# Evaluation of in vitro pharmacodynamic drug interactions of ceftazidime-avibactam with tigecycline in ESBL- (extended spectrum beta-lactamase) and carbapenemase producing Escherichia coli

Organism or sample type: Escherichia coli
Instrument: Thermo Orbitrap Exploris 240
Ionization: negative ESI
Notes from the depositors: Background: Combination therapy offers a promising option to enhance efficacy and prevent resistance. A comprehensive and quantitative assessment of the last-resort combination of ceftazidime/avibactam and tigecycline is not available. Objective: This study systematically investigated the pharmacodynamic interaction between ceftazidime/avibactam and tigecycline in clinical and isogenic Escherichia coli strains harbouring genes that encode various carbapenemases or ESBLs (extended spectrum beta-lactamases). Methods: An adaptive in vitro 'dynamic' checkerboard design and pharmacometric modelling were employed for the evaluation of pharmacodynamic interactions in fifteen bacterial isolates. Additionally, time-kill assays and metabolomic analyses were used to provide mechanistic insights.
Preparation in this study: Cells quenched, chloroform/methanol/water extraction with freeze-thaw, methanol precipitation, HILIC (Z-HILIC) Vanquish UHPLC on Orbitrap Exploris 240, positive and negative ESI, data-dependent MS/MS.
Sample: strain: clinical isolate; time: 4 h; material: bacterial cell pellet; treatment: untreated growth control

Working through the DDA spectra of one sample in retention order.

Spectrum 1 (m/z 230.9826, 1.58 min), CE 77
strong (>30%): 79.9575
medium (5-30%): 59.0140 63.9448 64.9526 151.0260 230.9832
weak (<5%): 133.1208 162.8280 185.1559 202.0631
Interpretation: Likely formula C5H12O4S3 ([M-H]-, ion C5H11O4S3-). Class: Sulfenyl compounds. Estimated probability 0.99.
Assigned peaks: 59.0140 C2H3O2- | 64.9526 HS2- | 151.0260 C5H11OS2- (SO3 lost) | 230.9832 precursor

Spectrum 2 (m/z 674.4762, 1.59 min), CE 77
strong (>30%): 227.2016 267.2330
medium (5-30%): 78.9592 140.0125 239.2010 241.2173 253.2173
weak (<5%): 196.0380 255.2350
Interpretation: Lipid: PE 14:0_17:1 (C36H70NO8P, [M-H]-). Chain lengths come from the fragments; sn-positions and double-bond positions are open.
Assigned peaks: 78.9592 O3P- | 140.0125 C2H7NO4P- | 196.0380 C5H11NO5P- | 227.2016 C14H27O2- | 239.2010 C15H27O2- | 241.2173 C15H29O2- | 253.2173 C16H29O2- | 267.2330 C17H31O2-

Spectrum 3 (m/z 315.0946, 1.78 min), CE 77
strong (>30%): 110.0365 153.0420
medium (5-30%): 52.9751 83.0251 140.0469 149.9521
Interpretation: The ion is C11H15N4O7-. Estimated probability 0.99.
Assigned peaks: 83.0251 C3H3N2O- | 110.0365 C4H4N3O- | 140.0469 C5H6N3O2- | 153.0420 C5H5N4O2-

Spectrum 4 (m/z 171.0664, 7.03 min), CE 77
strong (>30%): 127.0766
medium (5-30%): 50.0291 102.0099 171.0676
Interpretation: Likely formula C8H12O4 ([M-H]-, ion C8H11O4-). Estimated probability 0.94.
Candidates for C8H12O4 [M-H]-, with the chance of each: 1,4-Cyclohexanedicarboxylic acid, O=C(O)C1CCC(C(=O)O)CC1 0.36 | something else 0.64
Assigned peaks: 127.0766 C7H11O2- (CO2 lost) | 171.0676 precursor

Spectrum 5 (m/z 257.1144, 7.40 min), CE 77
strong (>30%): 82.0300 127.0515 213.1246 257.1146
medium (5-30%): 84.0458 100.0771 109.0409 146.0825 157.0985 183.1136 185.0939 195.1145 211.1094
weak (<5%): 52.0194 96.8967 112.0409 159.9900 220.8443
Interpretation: The ion is C11H17N2O5-. Class: Carboxylic acids and derivatives. Estimated probability 1.00.
Assigned peaks: 82.0300 C4H4NO- | 84.0458 C4H6NO- | 100.0771 C5H10NO- | 109.0409 C5H5N2O- | 127.0515 C5H7N2O2- | 146.0825 C6H12NO3- | 157.0985 C7H13N2O2- | 183.1136 C9H15N2O2- (C2H2O3 lost) | 185.0939 C8H13N2O3- (C3H4O2 lost) | 195.1145 C10H15N2O2- (CH2O3 lost) | 211.1094 C10H15N2O3- (CH2O2 lost) | 213.1246 C10H17N2O3- (CO2 lost) | 257.1146 precursor

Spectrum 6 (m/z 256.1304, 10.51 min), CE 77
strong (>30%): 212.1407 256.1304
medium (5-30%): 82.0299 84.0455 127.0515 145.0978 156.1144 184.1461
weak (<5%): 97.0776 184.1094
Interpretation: The ion is C11H18N3O4-. Class: Carboxylic acids and derivatives. Estimated probability 1.00.
Assigned peaks: 82.0299 C4H4NO- | 84.0455 C4H6NO- | 127.0515 C5H7N2O2- | 145.0978 C6H13N2O2- | 156.1144 C7H14N3O- | 184.1461 C9H18N3O- (C2O3 lost) | 212.1407 C10H18N3O2- (CO2 lost) | 256.1304 precursor

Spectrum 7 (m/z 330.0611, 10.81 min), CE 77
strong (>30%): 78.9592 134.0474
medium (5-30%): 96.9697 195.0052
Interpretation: The ion is C10H13N5O6P-. Class: Purine nucleotides. Estimated probability 1.00.
Assigned peaks: 78.9592 O3P- | 96.9697 H2O4P- | 134.0474 C5H4N5-

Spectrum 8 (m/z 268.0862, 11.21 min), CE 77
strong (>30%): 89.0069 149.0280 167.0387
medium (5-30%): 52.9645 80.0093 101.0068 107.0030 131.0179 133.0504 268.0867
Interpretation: Likely formula C9H19NO6S ([M-H]-, ion C9H18NO6S-). Class: Carboxylic acids and derivatives. Estimated probability 0.85.
Candidates for C9H19NO6S [M-H]-, with the chance of each: NC(CCSCC(O)C(O)C(O)CO)C(=O)O (in silico) 0.23 | something else 0.77
Assigned peaks: 89.0069 C3H5OS- | 101.0068 C4H5OS- | 131.0179 C5H7O2S- | 133.0504 C5H9O4- | 149.0280 C5H9O3S- | 167.0387 C5H11O4S- | 268.0867 precursor

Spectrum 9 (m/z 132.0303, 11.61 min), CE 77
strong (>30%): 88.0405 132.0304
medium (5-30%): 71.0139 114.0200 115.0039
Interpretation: The ion is C4H6NO4-. Class: Carboxylic acids and derivatives. Estimated probability 1.00.
Assigned peaks: 71.0139 C3H3O2- (CH3NO2 lost) | 88.0405 C3H6NO2- (CO2 lost) | 114.0200 C4H4NO3- (H2O lost) | 115.0039 C4H3O4- (NH3 lost) | 132.0304 precursor

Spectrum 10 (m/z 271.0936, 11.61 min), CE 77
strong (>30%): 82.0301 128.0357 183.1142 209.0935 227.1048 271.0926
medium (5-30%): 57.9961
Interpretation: Likely formula C11H16N2O6 ([M-H]-, ion C11H15N2O6-). Class: Carboxylic acids and derivatives. Estimated probability 0.97.
Candidates for C11H16N2O6 [M-H]-, with the chance of each: 2-[[(2R)-5-oxopyrrolidine-2-carbonyl]amino]hexanedioic acid, O=C(O)CCCC(NC(=O)C1CCC(=O)N1)C(=O)O (in silico) 0.13 | something else 0.87
Assigned peaks: 82.0301 C4H4NO- | 128.0357 C5H6NO3- | 183.1142 C9H15N2O2- (C2O4 lost) | 209.0935 C10H13N2O3- (CH2O3 lost) | 227.1048 C10H15N2O4- (CO2 lost) | 271.0926 precursor

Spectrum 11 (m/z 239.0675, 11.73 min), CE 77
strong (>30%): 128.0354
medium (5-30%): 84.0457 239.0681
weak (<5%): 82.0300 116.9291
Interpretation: The ion is C10H11N2O5-. Estimated probability 0.99.
Assigned peaks: 82.0300 C4H4NO- | 84.0457 C4H6NO- | 128.0354 C5H6NO3- | 239.0681 precursor

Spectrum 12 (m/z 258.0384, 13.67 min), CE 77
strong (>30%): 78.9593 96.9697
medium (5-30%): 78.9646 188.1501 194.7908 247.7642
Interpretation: Likely formula C6H14NO8P ([M-H]-, ion C6H13NO8P-). Estimated probability 0.94.
Candidates for C6H14NO8P [M-H]-, with the chance of each: Glucosamine-1P, NC1C(OP(=O)(O)O)OC(CO)C(O)C1O 0.22 | Glucosamine 6-phosphate, NC1C(O)OC(COP(=O)(O)O)C(O)C1O 0.06 | glycero-3-phosphoserine, NC(COP(=O)(O)OCC(O)CO)C(=O)O 0.04 | something else 0.68
Assigned peaks: 78.9593 O3P- | 96.9697 H2O4P-

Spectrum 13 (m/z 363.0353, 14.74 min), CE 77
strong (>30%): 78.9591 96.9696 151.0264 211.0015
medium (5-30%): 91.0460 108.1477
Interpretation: The ion is C10H12N4O9P-. Class: Purine nucleotides. Estimated probability 1.00.
Assigned peaks: 78.9591 O3P- | 96.9696 H2O4P- | 151.0264 C5H3N4O2- | 211.0015 C5H8O7P-
